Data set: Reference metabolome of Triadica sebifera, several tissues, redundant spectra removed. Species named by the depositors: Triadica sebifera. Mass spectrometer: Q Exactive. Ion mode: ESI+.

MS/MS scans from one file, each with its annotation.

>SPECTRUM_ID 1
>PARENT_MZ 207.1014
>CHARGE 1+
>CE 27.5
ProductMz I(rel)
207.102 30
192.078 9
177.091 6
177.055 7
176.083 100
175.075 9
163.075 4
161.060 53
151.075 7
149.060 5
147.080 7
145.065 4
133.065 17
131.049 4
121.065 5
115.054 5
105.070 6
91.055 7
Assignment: The ion is C12H15O3+.
Peak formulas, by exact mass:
  207.102: C12H15O3+ (precursor)
  177.091: C11H13O2+
  177.055: C10H9O3+
  176.083: C11H12O2+•
  175.075: C11H11O2+
  163.075: C10H11O2+
  161.060: C10H9O2+
  151.075: C9H11O2+
  149.060: C9H9O2+
  147.080: C10H11O+
  133.065: C9H9O+
  131.049: C9H7O+
  121.065: C8H9O+
  115.054: C9H7+
  105.070: C8H9+
  91.055: C7H7+

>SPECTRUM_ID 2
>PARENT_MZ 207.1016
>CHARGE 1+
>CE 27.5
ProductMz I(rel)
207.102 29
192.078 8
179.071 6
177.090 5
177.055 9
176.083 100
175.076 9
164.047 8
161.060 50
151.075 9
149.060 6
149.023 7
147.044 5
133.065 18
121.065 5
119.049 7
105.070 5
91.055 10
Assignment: The ion is C12H15O3+.
Peak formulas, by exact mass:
  207.102: C12H15O3+ (precursor)
  179.071: C10H11O3+
  177.090: C11H13O2+
  177.055: C10H9O3+
  176.083: C11H12O2+•
  175.076: C11H11O2+
  161.060: C10H9O2+
  151.075: C9H11O2+
  149.060: C9H9O2+
  149.023: C8H5O3+
  147.044: C9H7O2+
  133.065: C9H9O+
  121.065: C8H9O+
  119.049: C8H7O+
  105.070: C8H9+
  91.055: C7H7+

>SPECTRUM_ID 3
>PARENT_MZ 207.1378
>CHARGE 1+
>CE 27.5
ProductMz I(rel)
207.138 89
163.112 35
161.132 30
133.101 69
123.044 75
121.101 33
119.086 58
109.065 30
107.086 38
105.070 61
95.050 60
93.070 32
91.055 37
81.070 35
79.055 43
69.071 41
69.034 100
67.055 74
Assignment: The ion is C13H19O2+.
Peak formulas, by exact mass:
  207.138: C13H19O2+ (precursor)
  163.112: C11H15O+
  161.132: C12H17+
  133.101: C10H13+
  123.044: C7H7O2+
  121.101: C9H13+
  119.086: C9H11+
  109.065: C7H9O+
  107.086: C8H11+
  105.070: C8H9+
  95.050: C6H7O+
  93.070: C7H9+
  91.055: C7H7+
  81.070: C6H9+
  79.055: C6H7+
  69.071: C5H9+
  69.034: C4H5O+
  67.055: C5H7+

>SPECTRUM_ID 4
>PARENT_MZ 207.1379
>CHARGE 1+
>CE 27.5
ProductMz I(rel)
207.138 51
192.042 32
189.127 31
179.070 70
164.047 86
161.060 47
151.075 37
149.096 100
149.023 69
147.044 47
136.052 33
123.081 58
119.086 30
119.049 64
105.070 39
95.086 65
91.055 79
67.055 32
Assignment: The ion is C13H19O2+.
Peak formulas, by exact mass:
  207.138: C13H19O2+ (precursor)
  189.127: C13H17O+
  151.075: C9H11O2+
  149.096: C10H13O+
  136.052: C8H8O2+•
  123.081: C8H11O+
  119.086: C9H11+
  119.049: C8H7O+
  105.070: C8H9+
  95.086: C7H11+
  91.055: C7H7+
  67.055: C5H7+

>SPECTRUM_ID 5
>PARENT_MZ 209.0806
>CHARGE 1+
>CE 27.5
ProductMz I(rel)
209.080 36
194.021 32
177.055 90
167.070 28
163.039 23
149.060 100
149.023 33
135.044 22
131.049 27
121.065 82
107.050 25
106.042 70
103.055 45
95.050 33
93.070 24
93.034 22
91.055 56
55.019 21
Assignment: The ion is C11H13O4+.
Peak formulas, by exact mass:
  209.080: C11H13O4+ (precursor)
  177.055: C10H9O3+
  167.070: C9H11O3+
  163.039: C9H7O3+
  149.060: C9H9O2+
  149.023: C8H5O3+
  135.044: C8H7O2+
  131.049: C9H7O+
  121.065: C8H9O+
  107.050: C7H7O+
  106.042: C7H6O+•
  103.055: C8H7+
  95.050: C6H7O+
  93.070: C7H9+
  93.034: C6H5O+
  91.055: C7H7+
  55.019: C3H3O+

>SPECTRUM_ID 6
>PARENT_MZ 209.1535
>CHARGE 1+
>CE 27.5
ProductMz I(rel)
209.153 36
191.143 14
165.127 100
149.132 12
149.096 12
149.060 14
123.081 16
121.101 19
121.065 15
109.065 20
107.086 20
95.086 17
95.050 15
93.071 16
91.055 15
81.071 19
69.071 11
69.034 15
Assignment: The ion is C13H21O2+.
Peak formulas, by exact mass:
  209.153: C13H21O2+ (precursor)
  191.143: C13H19O+
  165.127: C11H17O+
  149.132: C11H17+
  149.096: C10H13O+
  123.081: C8H11O+
  121.101: C9H13+
  121.065: C8H9O+
  109.065: C7H9O+
  107.086: C8H11+
  95.086: C7H11+
  95.050: C6H7O+
  93.071: C7H9+
  91.055: C7H7+
  81.071: C6H9+
  69.071: C5H9+
  69.034: C4H5O+

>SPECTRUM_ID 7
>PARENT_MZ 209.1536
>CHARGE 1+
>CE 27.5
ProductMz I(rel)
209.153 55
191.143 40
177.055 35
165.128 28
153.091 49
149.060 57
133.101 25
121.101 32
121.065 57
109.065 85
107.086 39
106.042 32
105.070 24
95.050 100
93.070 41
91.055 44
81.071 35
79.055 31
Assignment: The ion is C13H21O2+.
Peak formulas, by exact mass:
  209.153: C13H21O2+ (precursor)
  191.143: C13H19O+
  165.128: C11H17O+
  153.091: C9H13O2+
  133.101: C10H13+
  121.101: C9H13+
  121.065: C8H9O+
  109.065: C7H9O+
  107.086: C8H11+
  106.042: C7H6O+•
  105.070: C8H9+
  95.050: C6H7O+
  93.070: C7H9+
  91.055: C7H7+
  81.071: C6H9+
  79.055: C6H7+

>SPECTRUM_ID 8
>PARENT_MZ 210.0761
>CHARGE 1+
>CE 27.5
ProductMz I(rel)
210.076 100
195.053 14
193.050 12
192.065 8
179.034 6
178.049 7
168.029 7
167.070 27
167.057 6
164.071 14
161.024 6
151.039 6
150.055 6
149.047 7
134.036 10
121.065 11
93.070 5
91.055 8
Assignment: Likely formula C10H11NO4 ([M+H]+, ion C10H12NO4+).
Peak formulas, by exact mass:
  210.076: C10H12NO4+ (precursor)
  195.053: C9H9NO4+•
  193.050: C10H9O4+
  192.065: C10H10NO3+
  179.034: C9H7O4+
  168.029: C7H6NO4+
  167.070: C9H11O3+
  167.057: C8H9NO3+•
  164.071: C9H10NO2+
  161.024: C9H5O3+
  151.039: C8H7O3+
  150.055: C8H8NO2+
  149.047: C8H7NO2+•
  134.036: C8H6O2+•
  121.065: C8H9O+
  93.070: C7H9+
  91.055: C7H7+
Possible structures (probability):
  28% Chaetosisoindolinone, COc1cc2c(c(O)c1O)C(C)NC2=O as [M+H]+
  7% Emerimidine B, COc1cc2c(c(OC)c1O)CNC2=O as [M+H]+
  4% 2,6-dimethoxy-4-(2-nitroethyl)phenol, COc1cc(CC[N+](=O)[O-])cc(OC)c1O as [M+H-H2O]+
  61% none of these
